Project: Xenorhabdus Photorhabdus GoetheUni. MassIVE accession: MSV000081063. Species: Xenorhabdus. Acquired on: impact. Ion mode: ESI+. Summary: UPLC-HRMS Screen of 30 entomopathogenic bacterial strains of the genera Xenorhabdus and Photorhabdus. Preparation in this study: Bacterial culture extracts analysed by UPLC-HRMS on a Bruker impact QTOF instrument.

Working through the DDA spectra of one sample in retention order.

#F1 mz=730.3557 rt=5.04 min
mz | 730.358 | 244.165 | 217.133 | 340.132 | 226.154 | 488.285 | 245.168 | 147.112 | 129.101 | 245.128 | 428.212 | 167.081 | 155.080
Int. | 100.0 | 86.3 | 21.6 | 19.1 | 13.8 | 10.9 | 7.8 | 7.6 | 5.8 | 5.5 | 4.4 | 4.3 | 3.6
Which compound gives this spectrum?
Likely formula C35H51N7O8S ([M+H]+, ion C35H52N7O8S+).
Candidates for C35H51N7O8S [M+H]+, with the chance of each: CSCCC(NC(=O)C1CCC(=O)N1)C(=O)N1CCCC1C(=O)NC(Cc1ccccc1)C(=O)N1CCCC1C(=O)NC(CCCCN)C(=O)O (in silico): 23% | other: 77%
Assigned peaks: 730.358 precursor | 155.080 C7H11N2O2+ | 147.112 C6H15N2O2+ | 129.101 C6H13N2O+

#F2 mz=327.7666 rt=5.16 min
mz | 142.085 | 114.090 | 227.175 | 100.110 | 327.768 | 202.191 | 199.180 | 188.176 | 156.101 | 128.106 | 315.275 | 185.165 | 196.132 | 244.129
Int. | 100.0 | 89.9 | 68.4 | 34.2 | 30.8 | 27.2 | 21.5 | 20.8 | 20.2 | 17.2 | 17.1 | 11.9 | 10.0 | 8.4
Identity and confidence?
Unassigned.

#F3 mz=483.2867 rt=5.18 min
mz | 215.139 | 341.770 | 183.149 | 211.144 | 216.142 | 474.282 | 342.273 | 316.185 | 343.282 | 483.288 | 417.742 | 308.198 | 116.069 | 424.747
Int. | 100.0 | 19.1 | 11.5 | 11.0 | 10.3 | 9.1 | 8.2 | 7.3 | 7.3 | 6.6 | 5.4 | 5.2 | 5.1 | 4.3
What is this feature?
No confident match or formula.

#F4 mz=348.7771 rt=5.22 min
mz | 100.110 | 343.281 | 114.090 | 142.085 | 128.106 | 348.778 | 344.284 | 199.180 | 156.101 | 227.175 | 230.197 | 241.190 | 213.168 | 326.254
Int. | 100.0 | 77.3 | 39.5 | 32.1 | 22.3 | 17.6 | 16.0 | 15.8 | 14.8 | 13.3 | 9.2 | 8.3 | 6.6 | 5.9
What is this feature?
Unassigned.

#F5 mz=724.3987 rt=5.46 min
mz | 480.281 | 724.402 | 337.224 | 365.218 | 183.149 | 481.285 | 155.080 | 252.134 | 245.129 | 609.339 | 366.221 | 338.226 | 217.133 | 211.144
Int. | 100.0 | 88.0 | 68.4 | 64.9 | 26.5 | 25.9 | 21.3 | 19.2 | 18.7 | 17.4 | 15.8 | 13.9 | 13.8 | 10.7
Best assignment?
Likely formula C37H53N7O8 ([M+H]+, ion C37H54N7O8+). Likely class: Polypeptides.
Candidates for C37H53N7O8 [M+H]+, with the chance of each: CCC(C)C(NC(=O)C1CCCN1C(=O)CNC(=O)C1CCCN1C(=O)C(Cc1ccccc1)NC(=O)C1CCCN1)C(=O)N1CCCC1C(=O)O (in silico): 15% | CC(C)CC(NC(=O)C1CCCN1C(=O)CNC(=O)C1CCCN1C(=O)C(Cc1ccccc1)NC(=O)C1CCCN1)C(=O)N1CCCC1C(=O)O (in silico): 3% | other: 82%
Assigned peaks: 724.402 precursor | 217.133 C13H17N2O+ | 183.149 C10H19N2O+ | 155.080 C7H11N2O2+

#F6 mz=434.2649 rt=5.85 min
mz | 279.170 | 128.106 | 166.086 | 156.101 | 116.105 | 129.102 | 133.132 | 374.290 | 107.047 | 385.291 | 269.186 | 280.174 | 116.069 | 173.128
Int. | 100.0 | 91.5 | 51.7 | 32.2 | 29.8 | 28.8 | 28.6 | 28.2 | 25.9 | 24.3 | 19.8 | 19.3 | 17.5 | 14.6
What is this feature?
Likely formula C23H35N3O5 ([M+H]+, ion C23H36N3O5+). Likely class: Carboxylic acids and derivatives.
Candidates for C23H35N3O5 [M+H]+, with the chance of each: CC(=O)NC(CC(C)C)C(=O)NC(CC(C)C)C(=O)NC(C=O)Cc1ccc(O)cc1 (in silico): 13% | other: 87%
Assigned peaks: 173.128 C8H17N2O2+ | 166.086 C9H12NO2+ | 156.101 C8H14NO2+ | 133.132 C6H17N2O+ | 129.102 C6H13N2O+ | 128.106 C7H14NO+ | 116.105 C6H14NO+ | 116.069 C5H10NO2+ | 107.047 C7H7O+

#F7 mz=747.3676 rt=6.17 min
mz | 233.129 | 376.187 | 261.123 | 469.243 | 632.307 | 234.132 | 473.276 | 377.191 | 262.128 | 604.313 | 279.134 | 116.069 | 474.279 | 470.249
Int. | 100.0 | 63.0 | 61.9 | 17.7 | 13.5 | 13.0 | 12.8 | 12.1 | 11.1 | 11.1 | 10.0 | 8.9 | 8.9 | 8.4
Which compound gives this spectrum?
Likely formula C39H50N6O9 ([M+H]+, ion C39H51N6O9+). Likely class: Polypeptides.
Assigned peaks: 632.307 C34H42N5O7+ | 116.069 C5H10NO2+

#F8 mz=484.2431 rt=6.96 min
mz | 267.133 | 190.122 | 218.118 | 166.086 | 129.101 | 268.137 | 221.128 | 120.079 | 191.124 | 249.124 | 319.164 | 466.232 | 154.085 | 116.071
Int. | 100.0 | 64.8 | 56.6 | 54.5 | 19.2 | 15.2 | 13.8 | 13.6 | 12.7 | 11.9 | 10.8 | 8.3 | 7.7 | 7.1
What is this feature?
Likely formula C26H33N3O6 ([M+H]+, ion C26H34N3O6+).
Assigned peaks: 466.232 C26H32N3O5+ (H2O lost) | 249.124 C18H17O+ | 218.118 C13H16NO2+ | 190.122 C12H16NO+ | 166.086 C9H12NO2+ | 154.085 C8H12NO2+ | 129.101 C6H13N2O+ | 120.079 C8H10N+ | 116.071 C5H10NO2+

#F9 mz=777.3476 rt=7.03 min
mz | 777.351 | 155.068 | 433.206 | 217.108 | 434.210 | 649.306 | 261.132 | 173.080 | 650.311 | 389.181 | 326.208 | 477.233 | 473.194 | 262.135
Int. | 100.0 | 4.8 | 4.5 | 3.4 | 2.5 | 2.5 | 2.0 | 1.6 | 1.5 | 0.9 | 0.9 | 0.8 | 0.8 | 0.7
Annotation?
Unknown.

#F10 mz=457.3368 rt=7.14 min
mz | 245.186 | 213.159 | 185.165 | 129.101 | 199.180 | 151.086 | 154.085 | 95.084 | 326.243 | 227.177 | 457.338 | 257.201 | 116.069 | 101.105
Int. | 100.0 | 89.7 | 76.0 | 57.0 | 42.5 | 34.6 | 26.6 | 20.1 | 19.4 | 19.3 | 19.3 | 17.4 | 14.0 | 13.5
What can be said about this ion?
Likely formula C23H44N4O5 ([M+H]+, ion C23H45N4O5+).
Assigned peaks: 457.338 precursor | 227.177 C17H23+ | 199.180 C11H23N2O+ | 185.165 C10H21N2O+ | 154.085 C8H12NO2+ | 151.086 C8H11N2O+ | 129.101 C6H13N2O+ | 116.069 C5H10NO2+ | 101.105 C5H13N2+ | 95.084 C7H11+

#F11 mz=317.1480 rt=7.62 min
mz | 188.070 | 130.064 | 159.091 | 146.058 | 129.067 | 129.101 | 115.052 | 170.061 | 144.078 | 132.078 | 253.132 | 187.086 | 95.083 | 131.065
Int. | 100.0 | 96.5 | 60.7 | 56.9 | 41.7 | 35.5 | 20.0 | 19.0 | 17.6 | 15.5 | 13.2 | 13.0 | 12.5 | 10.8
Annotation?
Likely formula C17H20N2O4 ([M+H]+, ion C17H21N2O4+).
Candidates for C17H20N2O4 [M+H]+, with the chance of each: CCC(C)C(=O)C(=O)NC(Cc1c[nH]c2ccccc12)C(=O)O: 20% | CC(=O)CCCC(=O)NC(Cc1c[nH]c2ccccc12)C(=O)O (in silico): 7% | CC(C)CC(=O)C(=O)NC(Cc1c[nH]c2ccccc12)C(=O)O (in silico): 3% | other: 70%
Assigned peaks: 253.132 C16H17N2O+ (CH2O2 + H2O lost) | 188.070 C11H10NO2+ | 187.086 C11H11N2O+ | 159.091 C10H11N2+ | 146.058 C9H8NO+ | 144.078 C10H10N+ | 132.078 C9H10N+ | 130.064 C9H8N+ | 129.101 C6H13N2O+ | 129.067 C10H9+ | 115.052 C9H7+ | 95.083 C7H11+

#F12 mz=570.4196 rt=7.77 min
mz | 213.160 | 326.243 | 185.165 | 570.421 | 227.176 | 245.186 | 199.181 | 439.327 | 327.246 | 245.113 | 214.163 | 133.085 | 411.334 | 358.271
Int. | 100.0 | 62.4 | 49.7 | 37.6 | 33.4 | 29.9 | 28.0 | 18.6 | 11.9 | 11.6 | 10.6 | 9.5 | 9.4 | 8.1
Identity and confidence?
Likely formula C29H55N5O6 ([M+H]+, ion C29H56N5O6+). Likely class: Carboxylic acids and derivatives.
Assigned peaks: 570.421 precursor | 358.271 C18H36N3O4+ | 326.243 C17H32N3O3+ | 199.181 C11H23N2O+ | 185.165 C10H21N2O+

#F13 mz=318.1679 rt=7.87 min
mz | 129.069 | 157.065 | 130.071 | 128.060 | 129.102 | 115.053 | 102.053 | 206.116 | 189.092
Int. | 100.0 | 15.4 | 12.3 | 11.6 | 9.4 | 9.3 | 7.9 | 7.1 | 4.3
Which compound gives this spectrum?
Composition C18H24NO4+; not identified further.
Assigned peaks: 206.116 C12H16NO2+ | 157.065 C11H9O+ | 129.069 C10H9+ | 115.053 C9H7+ | 102.053 C4H8NO2+

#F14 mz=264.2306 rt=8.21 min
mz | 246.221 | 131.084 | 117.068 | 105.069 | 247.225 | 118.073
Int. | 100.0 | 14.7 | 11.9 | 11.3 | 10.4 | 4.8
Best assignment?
Likely formula C17H29NO ([M+H]+, ion C17H30NO+).
Assigned peaks: 246.221 C17H28N+ (H2O lost) | 131.084 C10H11+ | 117.068 C9H9+ | 105.069 C8H9+

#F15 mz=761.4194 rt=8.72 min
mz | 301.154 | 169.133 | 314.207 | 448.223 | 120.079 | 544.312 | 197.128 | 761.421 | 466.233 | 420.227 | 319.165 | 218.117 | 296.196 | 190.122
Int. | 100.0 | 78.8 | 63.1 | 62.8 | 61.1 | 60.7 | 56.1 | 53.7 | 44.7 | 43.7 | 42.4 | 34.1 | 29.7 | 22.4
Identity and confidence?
Likely formula C41H56N6O8 ([M+H]+, ion C41H57N6O8+). Likely class: Peptidomimetics.
Candidates for C41H56N6O8 [M+H]+, with the chance of each: xentrivalpeptide Q, CC(C)C(NC(=O)Cc1ccccc1)C(=O)NC1C(=O)NC(Cc2ccccc2)C(=O)N2CCCC2C(=O)NC(C(C)C)C(=O)NC(C(C)C)C(=O)OC1C: 13% | other: 87%
Assigned peaks: 761.421 precursor | 218.117 C13H16NO2+ | 197.128 C10H17N2O2+ | 190.122 C12H16NO+ | 169.133 C9H17N2O+ | 120.079 C8H10N+

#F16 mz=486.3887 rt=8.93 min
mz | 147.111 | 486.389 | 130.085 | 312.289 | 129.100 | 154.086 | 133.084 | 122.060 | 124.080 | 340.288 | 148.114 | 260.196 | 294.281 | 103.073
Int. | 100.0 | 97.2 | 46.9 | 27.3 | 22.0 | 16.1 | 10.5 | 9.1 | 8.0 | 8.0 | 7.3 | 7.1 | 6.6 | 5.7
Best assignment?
Likely formula C26H51N3O5 ([M+H]+, ion C26H52N3O5+). Likely class: Polypeptides.
Candidates for C26H51N3O5 [M+H]+, with the chance of each: CCCCCCCCCCCC(O)CC(=O)NC(C(=O)NC(CCCCN)C(=O)O)C(C)CC (in silico): 9% | CCCCCCCCCCCC(O)CC(=O)NC(CC(C)C)C(=O)NC(CCCCN)C(=O)O (in silico): 4% | other: 87%
Assigned peaks: 486.389 precursor | 312.289 C19H38NO2+ | 154.086 C8H12NO2+ | 147.111 C6H15N2O2+ | 130.085 C6H12NO2+ | 129.100 C6H13N2O+ | 122.060 C7H8NO+

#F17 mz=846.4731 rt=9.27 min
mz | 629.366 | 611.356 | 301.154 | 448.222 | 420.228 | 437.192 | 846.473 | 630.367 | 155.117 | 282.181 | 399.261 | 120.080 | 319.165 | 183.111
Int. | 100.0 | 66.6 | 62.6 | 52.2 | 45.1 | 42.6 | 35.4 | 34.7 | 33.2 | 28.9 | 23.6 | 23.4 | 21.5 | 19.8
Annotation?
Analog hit: xentrivalpeptide A | CC(C)C(NC(=O)Cc1ccccc1)C(=O)NC1C(=O)NC(Cc2ccccc2)C(=O)N2CCCC2C(=O)NC(C(C)C)C(=O)NC(C(C)C)C(=O)NC(C(C)C)C(=O)OC1C | [M+H]+ | delta -14.0157 | -CH2. 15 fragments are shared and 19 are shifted. Ion C45H64N7O9+, neutral C45H63N7O9. Suggests one CH2 fewer (demethylated form or lower homolog). Treat the relationship as a lead only.
Assigned peaks: 846.473 precursor | 183.111 C9H15N2O2+ | 155.117 C8H15N2O+ | 120.080 C8H10N+

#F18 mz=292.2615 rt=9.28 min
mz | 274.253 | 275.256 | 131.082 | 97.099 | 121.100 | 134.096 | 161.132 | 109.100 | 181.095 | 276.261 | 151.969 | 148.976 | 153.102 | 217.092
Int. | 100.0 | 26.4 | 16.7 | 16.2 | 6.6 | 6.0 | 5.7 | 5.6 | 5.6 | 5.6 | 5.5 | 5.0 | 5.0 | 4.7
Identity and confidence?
Likely formula C19H33NO ([M+H]+, ion C19H34NO+).
Assigned peaks: 274.253 C19H32N+ (H2O lost) | 161.132 C12H17+ | 134.096 C9H12N+ | 131.082 C10H11+ | 121.100 C9H13+ | 109.100 C8H13+ | 97.099 C7H13+

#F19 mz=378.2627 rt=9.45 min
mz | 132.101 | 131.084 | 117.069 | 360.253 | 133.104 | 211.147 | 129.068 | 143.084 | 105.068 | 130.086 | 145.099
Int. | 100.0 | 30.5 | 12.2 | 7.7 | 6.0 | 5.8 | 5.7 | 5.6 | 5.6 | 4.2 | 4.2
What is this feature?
Likely formula C22H35NO4 ([M+H]+, ion C22H36NO4+). Likely class: Carboxylic acids and derivatives.
Assigned peaks: 360.253 C22H34NO3+ (H2O lost) | 145.099 C11H13+ | 143.084 C11H11+ | 132.101 C6H14NO2+ | 131.084 C10H11+ | 130.086 C6H12NO2+ | 129.068 C10H9+ | 117.069 C9H9+ | 105.068 C8H9+

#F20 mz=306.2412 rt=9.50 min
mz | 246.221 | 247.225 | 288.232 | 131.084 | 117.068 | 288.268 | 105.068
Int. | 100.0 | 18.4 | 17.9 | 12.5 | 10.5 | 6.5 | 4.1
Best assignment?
Composition C19H32NO2+; not identified further.
Assigned peaks: 288.232 C19H30NO+ (H2O lost) | 246.221 C17H28N+ (C2H4O2 lost) | 131.084 C10H11+ | 117.068 C9H9+ | 105.068 C8H9+

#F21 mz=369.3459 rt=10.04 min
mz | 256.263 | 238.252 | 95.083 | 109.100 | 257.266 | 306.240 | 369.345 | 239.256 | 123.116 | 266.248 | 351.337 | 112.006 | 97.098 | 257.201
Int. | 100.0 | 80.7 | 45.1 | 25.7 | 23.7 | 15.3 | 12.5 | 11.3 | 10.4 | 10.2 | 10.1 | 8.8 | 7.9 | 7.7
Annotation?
Best ion formula, uncertain: C22H45N2O2+.
Assigned peaks: 369.345 precursor | 351.337 C22H43N2O+ (H2O lost) | 266.248 C17H32NO+ | 256.263 C16H34NO+ | 238.252 C16H32N+ | 123.116 C9H15+ | 109.100 C8H13+ | 95.083 C7H11+

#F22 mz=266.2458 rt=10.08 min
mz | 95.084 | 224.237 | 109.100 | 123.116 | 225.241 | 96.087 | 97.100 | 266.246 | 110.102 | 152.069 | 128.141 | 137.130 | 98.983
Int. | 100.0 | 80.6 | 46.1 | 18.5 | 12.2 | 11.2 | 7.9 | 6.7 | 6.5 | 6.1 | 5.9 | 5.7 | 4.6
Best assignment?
Composition C17H32NO+; not identified further.
Assigned peaks: 266.246 precursor | 224.237 C15H30N+ (C2H2O lost) | 137.130 C10H17+ | 128.141 C8H18N+ | 123.116 C9H15+ | 109.100 C8H13+ | 97.100 C7H13+ | 95.084 C7H11+

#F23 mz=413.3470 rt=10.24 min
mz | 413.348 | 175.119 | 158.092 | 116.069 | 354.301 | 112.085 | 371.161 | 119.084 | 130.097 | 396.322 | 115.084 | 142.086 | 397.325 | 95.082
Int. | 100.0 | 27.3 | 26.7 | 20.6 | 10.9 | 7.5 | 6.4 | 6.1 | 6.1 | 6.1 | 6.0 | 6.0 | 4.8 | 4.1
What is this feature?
Level 3: C22H44N4O3 | [M+H]+ | C16:0 N-Acyl Arginine or isomer | CCCCCCCCCCCCCCCC(=O)NC(CCCN=C(N)N)C(=O)O Chain isomers are possible.
Assigned peaks: 413.348 precursor | 396.322 C22H42N3O3+ (NH3 lost) | 354.301 C21H40NO3+ (CH5N3 lost) | 130.097 C5H12N3O+ | 116.069 C5H10NO2+ | 115.084 C5H11N2O+ | 112.085 C5H10N3+

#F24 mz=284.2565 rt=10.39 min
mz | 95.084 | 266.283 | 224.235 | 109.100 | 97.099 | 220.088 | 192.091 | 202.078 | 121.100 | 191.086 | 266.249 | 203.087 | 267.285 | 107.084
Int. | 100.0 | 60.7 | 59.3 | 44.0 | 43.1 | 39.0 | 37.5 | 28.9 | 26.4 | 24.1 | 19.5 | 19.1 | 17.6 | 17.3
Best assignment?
Composition C17H34NO2+; not identified further.
Assigned peaks: 224.235 C15H30N+ (C2H4O2 lost) | 121.100 C9H13+ | 109.100 C8H13+ | 107.084 C8H11+ | 97.099 C7H13+ | 95.084 C7H11+

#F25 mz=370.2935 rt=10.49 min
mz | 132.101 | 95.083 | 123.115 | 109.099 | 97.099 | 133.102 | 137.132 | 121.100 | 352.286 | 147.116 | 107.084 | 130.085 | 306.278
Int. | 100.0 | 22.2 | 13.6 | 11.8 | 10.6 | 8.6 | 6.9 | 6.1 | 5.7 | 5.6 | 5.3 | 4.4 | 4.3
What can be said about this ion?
Best ion formula, uncertain: C21H40NO4+. Likely class: Carboxylic acids and derivatives.
Assigned peaks: 306.278 C20H36NO+ (CH2O2 + H2O lost) | 147.116 C11H15+ | 137.132 C10H17+ | 132.101 C6H14NO2+ | 130.085 C6H12NO2+ | 123.115 C9H15+ | 121.100 C9H13+ | 109.099 C8H13+ | 107.084 C8H11+ | 97.099 C7H13+ | 95.083 C7H11+

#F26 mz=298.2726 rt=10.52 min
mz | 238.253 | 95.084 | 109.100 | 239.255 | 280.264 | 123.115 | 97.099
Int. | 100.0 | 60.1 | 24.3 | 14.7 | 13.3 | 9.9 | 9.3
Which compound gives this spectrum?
Likely formula C18H35NO2 ([M+H]+, ion C18H36NO2+).
Candidates for C18H35NO2 [M+H]+, with the chance of each: CC(=O)NCCCCCCCC=CCCCCCCCO (in silico): 12% | C=CCCCCCCCCCCCC(O)C(C)NC(C)=O (in silico): 3% | other: 85%
Assigned peaks: 280.264 C18H34NO+ (H2O lost) | 238.253 C16H32N+ (C2H4O2 lost) | 123.115 C9H15+ | 109.100 C8H13+ | 97.099 C7H13+ | 95.084 C7H11+

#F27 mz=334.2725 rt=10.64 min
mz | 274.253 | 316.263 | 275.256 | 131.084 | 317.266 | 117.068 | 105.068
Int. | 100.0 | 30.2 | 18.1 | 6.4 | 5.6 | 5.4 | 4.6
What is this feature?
Likely formula C21H35NO2 ([M+H]+, ion C21H36NO2+). Likely class: Benzene and substituted derivatives.
Assigned peaks: 316.263 C21H34NO+ (H2O lost) | 274.253 C19H32N+ (C2H4O2 lost) | 131.084 C10H11+ | 117.068 C9H9+ | 105.068 C8H9+

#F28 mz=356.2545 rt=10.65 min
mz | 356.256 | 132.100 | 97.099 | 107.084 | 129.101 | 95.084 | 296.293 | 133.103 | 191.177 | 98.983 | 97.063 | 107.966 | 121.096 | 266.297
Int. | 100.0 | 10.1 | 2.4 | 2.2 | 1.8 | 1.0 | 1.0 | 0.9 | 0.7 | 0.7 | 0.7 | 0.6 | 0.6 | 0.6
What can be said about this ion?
Likely formula C21H35NO2 ([M+Na]+, ion C21H35NNaO2+). Likely class: Benzene and substituted derivatives. This ion alone may not settle the call.
Assigned peaks: 356.256 precursor | 132.100 C6H14NO2+ | 107.084 C8H11+ | 97.099 C7H13+

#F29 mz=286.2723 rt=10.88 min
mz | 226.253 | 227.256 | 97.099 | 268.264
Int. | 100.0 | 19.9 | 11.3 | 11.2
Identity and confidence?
Likely formula C17H35NO2 ([M+H]+, ion C17H36NO2+).
Assigned peaks: 226.253 C15H32N+ (C2H4O2 lost) | 97.099 C7H13+

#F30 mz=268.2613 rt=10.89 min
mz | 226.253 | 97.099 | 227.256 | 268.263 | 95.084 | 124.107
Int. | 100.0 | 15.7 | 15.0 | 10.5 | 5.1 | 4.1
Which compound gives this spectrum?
Composition C17H34NO+; not identified further.
Candidates for C17H33NO [M+H]+, with the chance of each: CCCCC=CCCCCCCCCCNC(C)=O (in silico): 17% | other: 83%
Assigned peaks: 268.263 precursor | 226.253 C15H32N+ (C2H2O lost) | 97.099 C7H13+ | 95.084 C7H11+

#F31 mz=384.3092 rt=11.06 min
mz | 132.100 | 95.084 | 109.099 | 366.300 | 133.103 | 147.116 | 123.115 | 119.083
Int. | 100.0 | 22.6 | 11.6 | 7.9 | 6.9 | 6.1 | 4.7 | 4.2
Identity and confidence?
Best ion formula, uncertain: C22H42NO4+. Likely class: Carboxylic acids and derivatives.
Assigned peaks: 366.300 C22H40NO3+ (H2O lost) | 147.116 C11H15+ | 132.100 C6H14NO2+ | 123.115 C9H15+ | 119.083 C9H11+ | 109.099 C8H13+ | 95.084 C7H11+

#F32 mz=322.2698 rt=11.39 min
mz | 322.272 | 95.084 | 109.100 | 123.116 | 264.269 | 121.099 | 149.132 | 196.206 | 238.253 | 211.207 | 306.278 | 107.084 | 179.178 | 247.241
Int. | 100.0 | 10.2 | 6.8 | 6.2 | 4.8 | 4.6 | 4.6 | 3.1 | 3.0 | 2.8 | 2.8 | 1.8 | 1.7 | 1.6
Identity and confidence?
Likely formula C18H37NO2 ([M+Na]+, ion C18H37NNaO2+). This ion alone may not settle the call.
Assigned peaks: 322.272 precursor | 247.241 C18H31+ (H6NNaO2 lost) | 238.253 C16H32N+ (C2H5NaO2 lost) | 196.206 C13H26N+ | 179.178 C13H23+ | 149.132 C11H17+ | 123.116 C9H15+ | 109.100 C8H13+ | 95.084 C7H11+

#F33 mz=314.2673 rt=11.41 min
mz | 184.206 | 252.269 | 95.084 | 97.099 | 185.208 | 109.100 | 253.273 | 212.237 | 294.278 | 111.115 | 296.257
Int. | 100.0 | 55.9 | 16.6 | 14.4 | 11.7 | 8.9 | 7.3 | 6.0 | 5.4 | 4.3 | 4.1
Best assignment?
Likely formula C18H35NO3 ([M+H]+, ion C18H36NO3+).
Assigned peaks: 296.257 C18H34NO2+ (H2O lost) | 252.269 C17H34N+ (CH2O3 lost) | 212.237 C14H30N+ | 184.206 C12H26N+ | 111.115 C8H15+ | 109.100 C8H13+ | 97.099 C7H13+ | 95.084 C7H11+
